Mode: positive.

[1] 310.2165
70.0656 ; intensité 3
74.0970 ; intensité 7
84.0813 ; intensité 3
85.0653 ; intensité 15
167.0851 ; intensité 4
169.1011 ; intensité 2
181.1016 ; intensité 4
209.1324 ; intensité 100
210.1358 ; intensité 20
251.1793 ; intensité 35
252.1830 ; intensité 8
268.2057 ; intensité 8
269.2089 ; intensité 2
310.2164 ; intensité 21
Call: Ion formula C21H28NO+; adduct and structure open. Eluted at 382 s.
Assigned peaks: m/z 74.0970 C4H12N+ | m/z 85.0653 C5H9O+ | m/z 209.1324 C16H17+ | m/z 251.1793 C19H23+ loss of C2H5NO | m/z 268.2057 C19H26N+ loss of C2H2O | m/z 310.2164 C21H28NO+ (precursor)

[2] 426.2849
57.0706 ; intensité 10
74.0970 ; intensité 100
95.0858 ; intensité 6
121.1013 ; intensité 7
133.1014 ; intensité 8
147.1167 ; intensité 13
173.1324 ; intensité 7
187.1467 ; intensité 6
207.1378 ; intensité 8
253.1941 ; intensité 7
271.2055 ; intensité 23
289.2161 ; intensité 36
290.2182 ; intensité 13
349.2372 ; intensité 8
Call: Ion formula C23H40NO6+; adduct and structure open. Eluted at 317 s.
Assigned peaks: m/z 57.0706 C4H9+ | m/z 95.0858 C7H11+ | m/z 147.1167 C11H15+ | m/z 173.1324 C13H17+ | m/z 207.1378 C13H19O2+ | m/z 289.2161 C19H29O2+ | m/z 349.2372 C21H33O4+ loss of C2H7NO2

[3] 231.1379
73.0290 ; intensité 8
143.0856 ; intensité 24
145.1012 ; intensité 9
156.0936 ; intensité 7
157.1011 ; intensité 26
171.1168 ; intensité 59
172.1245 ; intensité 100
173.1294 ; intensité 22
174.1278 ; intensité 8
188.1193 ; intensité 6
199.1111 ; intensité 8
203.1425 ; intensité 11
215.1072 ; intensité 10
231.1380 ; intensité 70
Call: Ion formula C15H19O2+; adduct and structure open. Eluted at 370 s.
Assigned peaks: m/z 73.0290 C3H5O2+ | m/z 143.0856 C11H11+ loss of C4H8O2 | m/z 145.1012 C11H13+ loss of C4H6O2 | m/z 157.1011 C12H13+ loss of C3H6O2 | m/z 171.1168 C13H15+ loss of C2H4O2 | m/z 172.1245 C13H16+• | m/z 203.1425 C14H19O+ loss of CO | m/z 215.1072 C14H15O2+ loss of CH4 | m/z 231.1380 C15H19O2+ (precursor)

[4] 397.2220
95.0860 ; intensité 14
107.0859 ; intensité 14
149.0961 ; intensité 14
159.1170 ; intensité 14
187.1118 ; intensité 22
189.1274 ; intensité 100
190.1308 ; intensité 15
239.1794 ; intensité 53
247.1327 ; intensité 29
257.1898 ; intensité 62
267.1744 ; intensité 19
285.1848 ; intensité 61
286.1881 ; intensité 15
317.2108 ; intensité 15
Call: Ion formula C21H33O7+; adduct and structure open. Another ion of the same compound would help confirm this. Eluted at 374 s.
Assigned peaks: m/z 95.0860 C7H11+ | m/z 107.0859 C8H11+ | m/z 149.0961 C10H13O+ | m/z 159.1170 C12H15+ | m/z 187.1118 C13H15O+ | m/z 189.1274 C13H17O+ | m/z 239.1794 C18H23+ | m/z 247.1327 C15H19O3+ | m/z 257.1898 C18H25O+ | m/z 267.1744 C19H23O+ | m/z 285.1848 C19H25O2+ | m/z 317.2108 C20H29O3+ loss of CH4O4

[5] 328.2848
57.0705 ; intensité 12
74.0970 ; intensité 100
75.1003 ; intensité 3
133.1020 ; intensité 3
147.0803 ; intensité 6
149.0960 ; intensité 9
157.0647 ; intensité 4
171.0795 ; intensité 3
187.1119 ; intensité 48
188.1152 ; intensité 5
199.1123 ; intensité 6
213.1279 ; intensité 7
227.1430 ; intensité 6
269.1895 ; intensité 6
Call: Ion formula C19H38NO3+; adduct and structure open. Eluted at 261 s.
Assigned peaks: m/z 57.0705 C4H9+ | m/z 74.0970 C4H12N+ | m/z 147.0803 C10H11O+ | m/z 149.0960 C10H13O+

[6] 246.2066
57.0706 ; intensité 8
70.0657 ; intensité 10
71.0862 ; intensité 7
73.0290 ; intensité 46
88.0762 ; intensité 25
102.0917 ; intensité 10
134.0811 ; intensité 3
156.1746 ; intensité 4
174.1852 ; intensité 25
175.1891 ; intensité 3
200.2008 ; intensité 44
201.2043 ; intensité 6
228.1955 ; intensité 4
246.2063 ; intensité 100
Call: Ion formula probably C13H28NO3+. Eluted at 243 s.
Assigned peaks: m/z 57.0706 C4H9+ | m/z 70.0657 C4H8N+ | m/z 71.0862 C5H11+ | m/z 73.0290 C3H5O2+ | m/z 88.0762 C4H10NO+ | m/z 102.0917 C5H12NO+ | m/z 134.0811 C5H12NO3+ | m/z 156.1746 C10H22N+ loss of C3H6O3 | m/z 174.1852 C10H24NO+ loss of C3H4O2 | m/z 200.2008 C12H26NO+ loss of CH2O2 | m/z 228.1955 C13H26NO2+ loss of H2O | m/z 246.2063 C13H28NO3+ (precursor)

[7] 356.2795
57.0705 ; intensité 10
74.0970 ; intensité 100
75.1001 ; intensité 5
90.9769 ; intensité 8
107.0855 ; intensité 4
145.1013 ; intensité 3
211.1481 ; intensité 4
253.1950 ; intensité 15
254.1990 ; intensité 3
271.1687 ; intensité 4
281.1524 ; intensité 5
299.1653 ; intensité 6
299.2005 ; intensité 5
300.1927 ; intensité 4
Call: Ion formula C20H38NO4+; adduct and structure open. Eluted at 331 s.
Assigned peaks: m/z 57.0705 C4H9+ | m/z 74.0970 C4H12N+ | m/z 253.1950 C19H25+

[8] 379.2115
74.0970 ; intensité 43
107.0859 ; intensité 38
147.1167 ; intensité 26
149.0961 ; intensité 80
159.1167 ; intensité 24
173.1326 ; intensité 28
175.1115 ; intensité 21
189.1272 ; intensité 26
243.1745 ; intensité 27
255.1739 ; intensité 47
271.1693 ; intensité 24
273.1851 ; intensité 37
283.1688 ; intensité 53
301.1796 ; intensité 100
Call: C21H31O6+; most likely C21H30O6 as [M+H]+. No structure assigned. Eluted at 373 s.
Structure candidates for C21H30O6 [M+H]+, most likely first: methylmitrekaurenate, C=C1CC2(C(=O)O)CC1CCC2C1(C)CCCC(C)(C(=O)OC)C1C(=O)O (7%) | COC(=O)C1(C)CCCC2(C)C3CCC(=CC(=O)O)C(C)C3C(O)C(=O)C12 (3%) | none of these (90%)
Assigned peaks: m/z 107.0859 C8H11+ | m/z 147.1167 C11H15+ | m/z 149.0961 C10H13O+ | m/z 159.1167 C12H15+ | m/z 173.1326 C13H17+ | m/z 175.1115 C12H15O+ | m/z 189.1272 C13H17O+ | m/z 243.1745 C17H23O+ | m/z 255.1739 C18H23O+ | m/z 271.1693 C18H23O2+ | m/z 273.1851 C18H25O2+ | m/z 301.1796 C19H25O3+ loss of C2H6O3

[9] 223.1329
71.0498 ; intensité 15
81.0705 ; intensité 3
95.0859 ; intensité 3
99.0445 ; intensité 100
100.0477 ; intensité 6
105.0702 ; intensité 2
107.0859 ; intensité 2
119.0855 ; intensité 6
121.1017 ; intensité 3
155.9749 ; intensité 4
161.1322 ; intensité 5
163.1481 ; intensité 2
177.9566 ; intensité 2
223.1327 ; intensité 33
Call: Ion formula C13H19O3+; adduct and structure open. Eluted at 327 s.
Assigned peaks: m/z 71.0498 C4H7O+ | m/z 99.0445 C5H7O2+ | m/z 119.0855 C9H11+ | m/z 161.1322 C12H17+ loss of CH2O3 | m/z 223.1327 C13H19O3+ (precursor)

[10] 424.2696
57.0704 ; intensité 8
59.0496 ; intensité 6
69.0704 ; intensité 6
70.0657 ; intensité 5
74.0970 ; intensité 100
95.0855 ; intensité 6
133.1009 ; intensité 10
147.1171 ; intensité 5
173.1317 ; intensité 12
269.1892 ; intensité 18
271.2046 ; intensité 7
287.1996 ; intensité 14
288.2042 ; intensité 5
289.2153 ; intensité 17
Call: Ion formula C23H38NO6+; adduct and structure open. Another ion of the same compound would help confirm this. Eluted at 294 s.
Assigned peaks: m/z 57.0704 C4H9+ | m/z 59.0496 C3H7O+ | m/z 69.0704 C5H9+ | m/z 70.0657 C4H8N+ | m/z 74.0970 C4H12N+ | m/z 95.0855 C7H11+ | m/z 147.1171 C11H15+

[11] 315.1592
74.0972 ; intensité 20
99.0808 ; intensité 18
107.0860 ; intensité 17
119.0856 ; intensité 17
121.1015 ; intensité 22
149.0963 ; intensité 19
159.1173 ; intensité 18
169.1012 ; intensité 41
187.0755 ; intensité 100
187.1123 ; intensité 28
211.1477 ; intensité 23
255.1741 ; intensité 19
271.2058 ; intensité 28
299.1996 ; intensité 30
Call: Ion formula C19H23O4+; adduct and structure open. Eluted at 378 s.
Assigned peaks: m/z 99.0808 C6H11O+ | m/z 107.0860 C8H11+ | m/z 119.0856 C9H11+ | m/z 149.0963 C10H13O+ | m/z 159.1173 C12H15+ | m/z 169.1012 C13H13+ | m/z 187.0755 C12H11O2+ | m/z 187.1123 C13H15O+ | m/z 211.1477 C16H19+

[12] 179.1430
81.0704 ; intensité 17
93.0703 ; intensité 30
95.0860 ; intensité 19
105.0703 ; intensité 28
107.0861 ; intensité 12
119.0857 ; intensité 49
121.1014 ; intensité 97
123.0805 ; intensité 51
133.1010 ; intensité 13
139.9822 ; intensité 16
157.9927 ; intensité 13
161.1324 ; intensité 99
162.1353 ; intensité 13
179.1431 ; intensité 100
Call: Ion formula C12H19O+; adduct and structure open. Eluted at 327 s.
Assigned peaks: m/z 81.0704 C6H9+ loss of C6H10O | m/z 93.0703 C7H9+ loss of C5H10O | m/z 95.0860 C7H11+ loss of C5H8O | m/z 105.0703 C8H9+ loss of C4H10O | m/z 107.0861 C8H11+ loss of C4H8O | m/z 119.0857 C9H11+ loss of C3H8O | m/z 123.0805 C8H11O+ loss of C4H8 | m/z 161.1324 C12H17+ loss of H2O | m/z 179.1431 C12H19O+ (precursor)

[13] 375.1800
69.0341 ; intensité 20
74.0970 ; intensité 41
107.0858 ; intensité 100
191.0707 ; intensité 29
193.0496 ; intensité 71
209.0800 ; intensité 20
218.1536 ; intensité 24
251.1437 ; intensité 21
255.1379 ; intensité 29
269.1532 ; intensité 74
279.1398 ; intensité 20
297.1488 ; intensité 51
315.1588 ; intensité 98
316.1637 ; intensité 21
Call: C21H27O6+; most likely C21H26O6 as [M+H]+. No structure assigned. Eluted at 340 s.
Assigned peaks: m/z 69.0341 C4H5O+ | m/z 107.0858 C8H11+ | m/z 191.0707 C11H11O3+ | m/z 193.0496 C10H9O4+ | m/z 251.1437 C18H19O+ | m/z 255.1379 C17H19O2+ | m/z 269.1532 C18H21O2+ | m/z 297.1488 C19H21O3+ loss of C2H6O3 | m/z 315.1588 C19H23O4+ loss of C2H4O2

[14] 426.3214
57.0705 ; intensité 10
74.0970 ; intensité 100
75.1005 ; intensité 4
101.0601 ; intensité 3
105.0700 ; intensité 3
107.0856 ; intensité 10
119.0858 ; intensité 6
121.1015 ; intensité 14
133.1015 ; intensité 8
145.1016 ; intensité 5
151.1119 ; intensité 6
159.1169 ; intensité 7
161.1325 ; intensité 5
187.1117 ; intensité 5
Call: Ion formula C24H44NO5+; adduct and structure open. Eluted at 343 s.
Assigned peaks: m/z 57.0705 C4H9+ | m/z 107.0856 C8H11+ | m/z 119.0858 C9H11+ | m/z 145.1016 C11H13+ | m/z 151.1119 C10H15O+ | m/z 159.1169 C12H15+ | m/z 161.1325 C12H17+ | m/z 187.1117 C13H15O+

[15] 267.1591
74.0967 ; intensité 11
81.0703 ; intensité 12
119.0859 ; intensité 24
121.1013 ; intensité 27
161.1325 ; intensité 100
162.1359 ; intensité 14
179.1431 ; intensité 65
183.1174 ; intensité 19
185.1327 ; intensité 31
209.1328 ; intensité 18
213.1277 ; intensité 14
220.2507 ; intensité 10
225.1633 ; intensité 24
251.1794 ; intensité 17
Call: C15H23O4+; most likely C15H22O4 as [M+H]+. No structure assigned. Eluted at 350 s.
Assigned peaks: m/z 81.0703 C6H9+ | m/z 119.0859 C9H11+ | m/z 161.1325 C12H17+ | m/z 179.1431 C12H19O+ loss of C3H4O3 | m/z 183.1174 C14H15+ loss of CH8O4 | m/z 185.1327 C14H17+ loss of CH6O4 | m/z 213.1277 C15H17O+ loss of 3 H2O

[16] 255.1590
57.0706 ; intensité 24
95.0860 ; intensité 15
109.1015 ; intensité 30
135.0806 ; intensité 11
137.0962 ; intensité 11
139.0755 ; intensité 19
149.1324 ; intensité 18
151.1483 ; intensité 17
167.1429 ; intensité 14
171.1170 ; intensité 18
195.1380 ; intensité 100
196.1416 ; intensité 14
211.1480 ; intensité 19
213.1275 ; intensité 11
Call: Ion formula C14H23O4+; adduct and structure open. Eluted at 375 s.
Assigned peaks: m/z 57.0706 C4H9+ | m/z 95.0860 C7H11+ | m/z 109.1015 C8H13+ | m/z 135.0806 C9H11O+ | m/z 137.0962 C9H13O+ | m/z 139.0755 C8H11O2+ | m/z 149.1324 C11H17+ | m/z 151.1483 C11H19+ | m/z 167.1429 C11H19O+ loss of C3H4O3 | m/z 171.1170 C13H15+ loss of CH8O4 | m/z 195.1380 C12H19O2+ loss of C2H4O2

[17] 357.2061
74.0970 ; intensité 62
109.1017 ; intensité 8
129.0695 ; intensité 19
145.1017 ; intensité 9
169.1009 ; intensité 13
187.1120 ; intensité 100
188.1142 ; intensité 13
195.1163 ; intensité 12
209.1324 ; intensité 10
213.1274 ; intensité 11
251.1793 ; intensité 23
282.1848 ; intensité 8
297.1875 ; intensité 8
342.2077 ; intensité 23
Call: Ion formula C22H29O4+; adduct and structure open. Eluted at 288 s.
Assigned peaks: m/z 109.1017 C8H13+ | m/z 129.0695 C10H9+ | m/z 145.1017 C11H13+ | m/z 169.1009 C13H13+ | m/z 187.1120 C13H15O+ | m/z 195.1163 C15H15+ | m/z 209.1324 C16H17+ | m/z 213.1274 C15H17O+ | m/z 251.1793 C19H23+

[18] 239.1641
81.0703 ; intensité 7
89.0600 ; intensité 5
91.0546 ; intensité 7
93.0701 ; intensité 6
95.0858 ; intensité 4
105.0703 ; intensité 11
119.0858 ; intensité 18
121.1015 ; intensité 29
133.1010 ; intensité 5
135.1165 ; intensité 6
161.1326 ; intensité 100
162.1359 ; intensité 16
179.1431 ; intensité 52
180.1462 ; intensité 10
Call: C14H23O3+; most likely C14H22O3 as [M+H]+. No structure assigned. Eluted at 348 s.
Assigned peaks: m/z 81.0703 C6H9+ | m/z 91.0546 C7H7+ | m/z 93.0701 C7H9+ | m/z 95.0858 C7H11+ | m/z 105.0703 C8H9+ | m/z 119.0858 C9H11+ | m/z 135.1165 C10H15+ | m/z 161.1326 C12H17+ loss of C2H6O3 | m/z 179.1431 C12H19O+ loss of C2H4O2

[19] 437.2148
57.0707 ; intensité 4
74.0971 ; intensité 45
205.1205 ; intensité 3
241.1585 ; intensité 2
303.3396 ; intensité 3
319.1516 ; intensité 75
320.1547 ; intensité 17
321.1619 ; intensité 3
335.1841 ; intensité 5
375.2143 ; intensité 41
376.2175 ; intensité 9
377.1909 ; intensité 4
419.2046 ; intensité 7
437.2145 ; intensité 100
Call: C21H34NaO8+; most likely C21H34O8 as [M+Na]+. No structure assigned. Eluted at 282 s.
Assigned peaks: m/z 57.0707 C4H9+ | m/z 205.1205 C11H18NaO2+ | m/z 319.1516 C16H24NaO5+ | m/z 335.1841 C17H28NaO5+ | m/z 375.2143 C20H32NaO5+ loss of CH2O3 | m/z 419.2046 C21H32NaO7+ loss of H2O | m/z 437.2145 C21H34NaO8+ (precursor)

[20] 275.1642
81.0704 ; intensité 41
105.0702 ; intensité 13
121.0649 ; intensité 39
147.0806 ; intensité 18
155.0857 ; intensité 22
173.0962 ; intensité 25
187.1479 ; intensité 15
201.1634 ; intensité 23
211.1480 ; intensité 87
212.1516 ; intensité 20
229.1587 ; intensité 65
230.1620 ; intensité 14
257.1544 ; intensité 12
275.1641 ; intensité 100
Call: Level 3: related to the [M+H-H2O]+ ion of 7-hydroxy-1,4a-dimethyl-9-oxo-7-propan-2-yl-2,3,4,4b,5,6,10,10a-octahydrophenanthrene-1-carboxylic acid, CC(C)C1(O)C=C2C(=O)CC3C(C)(C(=O)O)CCCC3(C)C2CC1, with -C3H6 (-42.0470 Da). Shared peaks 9, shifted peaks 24. That gives C17H23O3+. Treat the relationship as a lead only. Eluted at 320 s.
Assigned peaks: m/z 81.0704 C6H9+ | m/z 105.0702 C8H9+ | m/z 121.0649 C8H9O+ | m/z 147.0806 C10H11O+ | m/z 155.0857 C12H11+ | m/z 173.0962 C12H13O+ | m/z 187.1479 C14H19+ loss of C3H4O3 | m/z 201.1634 C15H21+ loss of C2H2O3 | m/z 211.1480 C16H19+ loss of CH2O2 + H2O | m/z 229.1587 C16H21O+ loss of CH2O2 | m/z 257.1544 C17H21O2+ loss of H2O | m/z 275.1641 C17H23O3+ (precursor)

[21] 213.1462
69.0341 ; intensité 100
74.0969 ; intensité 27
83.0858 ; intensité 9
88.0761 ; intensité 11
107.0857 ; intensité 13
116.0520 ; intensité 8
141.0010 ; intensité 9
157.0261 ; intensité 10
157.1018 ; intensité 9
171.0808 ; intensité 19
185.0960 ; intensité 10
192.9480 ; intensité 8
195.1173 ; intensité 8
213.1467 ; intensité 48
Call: C10H22NaO3+; most likely C10H22O3 as [M+Na]+. No structure assigned. Another ion of the same compound would help confirm this. Eluted at 264 s.
Assigned peaks: m/z 69.0341 C4H5O+ | m/z 83.0858 C6H11+ | m/z 107.0857 C8H11+ | m/z 213.1467 C10H22NaO3+ (precursor)

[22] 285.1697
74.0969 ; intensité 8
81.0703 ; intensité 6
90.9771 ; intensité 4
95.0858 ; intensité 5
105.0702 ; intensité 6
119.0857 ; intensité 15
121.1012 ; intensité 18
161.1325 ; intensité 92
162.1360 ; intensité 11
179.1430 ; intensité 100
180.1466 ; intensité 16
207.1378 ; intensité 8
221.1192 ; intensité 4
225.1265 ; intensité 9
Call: C15H25O5+; most likely C15H24O5 as [M+H]+. No structure assigned. Eluted at 314 s.
Assigned peaks: m/z 81.0703 C6H9+ | m/z 95.0858 C7H11+ | m/z 105.0702 C8H9+ | m/z 119.0857 C9H11+ | m/z 161.1325 C12H17+ | m/z 179.1430 C12H19O+ | m/z 207.1378 C13H19O2+ loss of C2H6O3

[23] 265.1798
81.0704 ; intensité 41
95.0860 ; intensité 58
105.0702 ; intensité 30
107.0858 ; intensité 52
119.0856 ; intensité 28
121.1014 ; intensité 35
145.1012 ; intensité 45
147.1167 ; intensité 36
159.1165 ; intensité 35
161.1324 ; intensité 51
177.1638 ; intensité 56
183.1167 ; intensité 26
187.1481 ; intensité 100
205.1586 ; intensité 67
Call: C16H25O3+; most likely C16H24O3 as [M+H]+. No structure assigned. Eluted at 391 s.
Assigned peaks: m/z 81.0704 C6H9+ | m/z 95.0860 C7H11+ | m/z 105.0702 C8H9+ | m/z 107.0858 C8H11+ | m/z 119.0856 C9H11+ | m/z 145.1012 C11H13+ | m/z 147.1167 C11H15+ | m/z 159.1165 C12H15+ | m/z 161.1324 C12H17+ | m/z 177.1638 C13H21+ loss of C3H4O3 | m/z 183.1167 C14H15+ loss of C2H10O3 | m/z 187.1481 C14H19+ loss of C2H6O3 | m/z 205.1586 C14H21O+ loss of C2H4O2

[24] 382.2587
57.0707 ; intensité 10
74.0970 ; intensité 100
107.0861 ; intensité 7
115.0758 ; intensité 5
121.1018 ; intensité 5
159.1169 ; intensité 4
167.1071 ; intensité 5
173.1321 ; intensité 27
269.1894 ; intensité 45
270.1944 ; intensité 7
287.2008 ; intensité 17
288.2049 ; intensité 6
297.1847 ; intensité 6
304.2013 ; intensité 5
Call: Ion formula C21H36NO5+; adduct and structure open. Eluted at 351 s.
Assigned peaks: m/z 57.0707 C4H9+ | m/z 107.0861 C8H11+ | m/z 115.0758 C6H11O2+ | m/z 159.1169 C12H15+ | m/z 167.1071 C10H15O2+ | m/z 173.1321 C13H17+ | m/z 287.2008 C19H27O2+ loss of C2H9NO3 | m/z 297.1847 C20H25O2+ loss of CH11NO3

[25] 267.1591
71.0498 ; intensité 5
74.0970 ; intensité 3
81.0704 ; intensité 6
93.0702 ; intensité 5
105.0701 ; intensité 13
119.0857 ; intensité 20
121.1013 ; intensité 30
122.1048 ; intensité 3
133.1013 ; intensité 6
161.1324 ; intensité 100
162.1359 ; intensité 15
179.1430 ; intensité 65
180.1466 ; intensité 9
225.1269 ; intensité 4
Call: C15H23O4+; most likely C15H22O4 as [M+H]+. No structure assigned. Eluted at 315 s.
Assigned peaks: m/z 71.0498 C4H7O+ | m/z 81.0704 C6H9+ | m/z 93.0702 C7H9+ | m/z 105.0701 C8H9+ | m/z 119.0857 C9H11+ | m/z 161.1324 C12H17+ | m/z 179.1430 C12H19O+ loss of C3H4O3

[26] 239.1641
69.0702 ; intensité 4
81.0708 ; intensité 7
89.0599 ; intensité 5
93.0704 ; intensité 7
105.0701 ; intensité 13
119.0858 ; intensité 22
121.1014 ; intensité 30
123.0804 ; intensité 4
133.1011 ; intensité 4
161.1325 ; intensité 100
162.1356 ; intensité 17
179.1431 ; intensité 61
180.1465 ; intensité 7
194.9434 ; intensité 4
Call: C14H23O3+; most likely C14H22O3 as [M+H]+. No structure assigned. Eluted at 328 s.
Assigned peaks: m/z 81.0708 C6H9+ | m/z 93.0704 C7H9+ | m/z 105.0701 C8H9+ | m/z 119.0858 C9H11+ | m/z 161.1325 C12H17+ loss of C2H6O3 | m/z 179.1431 C12H19O+ loss of C2H4O2

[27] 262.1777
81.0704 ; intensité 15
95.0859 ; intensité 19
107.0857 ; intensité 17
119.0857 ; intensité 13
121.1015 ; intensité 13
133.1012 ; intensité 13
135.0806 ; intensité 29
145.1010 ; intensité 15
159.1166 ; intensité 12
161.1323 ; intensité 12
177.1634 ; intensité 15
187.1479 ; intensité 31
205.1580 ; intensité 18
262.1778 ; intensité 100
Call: Ion formula C14H25NNaO2+; adduct and structure open. Another ion of the same compound would help confirm this. Eluted at 389 s.
Assigned peaks: m/z 81.0704 C6H9+ | m/z 95.0859 C7H11+ | m/z 107.0857 C8H11+ | m/z 119.0857 C9H11+ | m/z 135.0806 C9H11O+ | m/z 145.1010 C11H13+ | m/z 159.1166 C12H15+ | m/z 161.1323 C12H17+ | m/z 177.1634 C13H21+ loss of CH4NNaO2 | m/z 187.1479 C14H19+ loss of H6NNaO2 | m/z 262.1778 C14H25NNaO2+ (precursor)

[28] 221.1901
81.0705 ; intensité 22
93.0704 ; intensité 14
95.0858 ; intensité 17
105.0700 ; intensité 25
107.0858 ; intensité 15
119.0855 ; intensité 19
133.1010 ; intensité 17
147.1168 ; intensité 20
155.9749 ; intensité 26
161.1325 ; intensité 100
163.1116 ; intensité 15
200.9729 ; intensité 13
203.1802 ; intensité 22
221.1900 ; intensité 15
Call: C15H25O+; most likely C15H24O as [M+H]+. No structure assigned. Eluted at 303 s.
Structure candidates for C15H24O [M+H]+, most likely first: b-Caryophyllene oxide, C=C1CCC2OC2(C)CCC2C1CC2(C)C (14%) | CC1CCC2C3(C)CC4CC12CCC4(C)O3 (3%) | none of these (83%)
Assigned peaks: m/z 81.0705 C6H9+ | m/z 93.0704 C7H9+ | m/z 95.0858 C7H11+ | m/z 105.0700 C8H9+ | m/z 107.0858 C8H11+ | m/z 119.0855 C9H11+ | m/z 147.1168 C11H15+ loss of C4H10O | m/z 161.1325 C12H17+ loss of C3H8O | m/z 163.1116 C11H15O+ loss of C4H10 | m/z 203.1802 C15H23+ loss of H2O | m/z 221.1900 C15H25O+ (precursor)

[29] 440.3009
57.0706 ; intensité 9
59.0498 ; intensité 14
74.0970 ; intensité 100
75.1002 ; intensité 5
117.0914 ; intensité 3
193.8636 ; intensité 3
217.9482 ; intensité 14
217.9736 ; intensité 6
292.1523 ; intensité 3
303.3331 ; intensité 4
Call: Ion formula C24H42NO6+; adduct and structure open. Eluted at 281 s.
Assigned peaks: m/z 57.0706 C4H9+ | m/z 59.0498 C3H7O+ | m/z 74.0970 C4H12N+

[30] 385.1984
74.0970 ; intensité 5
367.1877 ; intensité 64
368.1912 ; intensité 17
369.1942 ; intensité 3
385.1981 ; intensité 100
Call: C21H30NaO5+; most likely C21H30O5 as [M+Na]+. No structure assigned. Class: Prenol lipids. Eluted at 370 s.
Assigned peaks: m/z 367.1877 C21H28NaO4+ loss of H2O | m/z 385.1981 C21H30NaO5+ (precursor)

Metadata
Source given for the study: environmental samples
Acquired on: Q Exactive HF
Preparation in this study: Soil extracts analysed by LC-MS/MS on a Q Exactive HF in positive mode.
Method: positive mode LC-MS/MS, Q Exactive HF
Setting: forest
Material: forest soil
Dataset: Tuebingen Forest Soil Meta-Metabolome
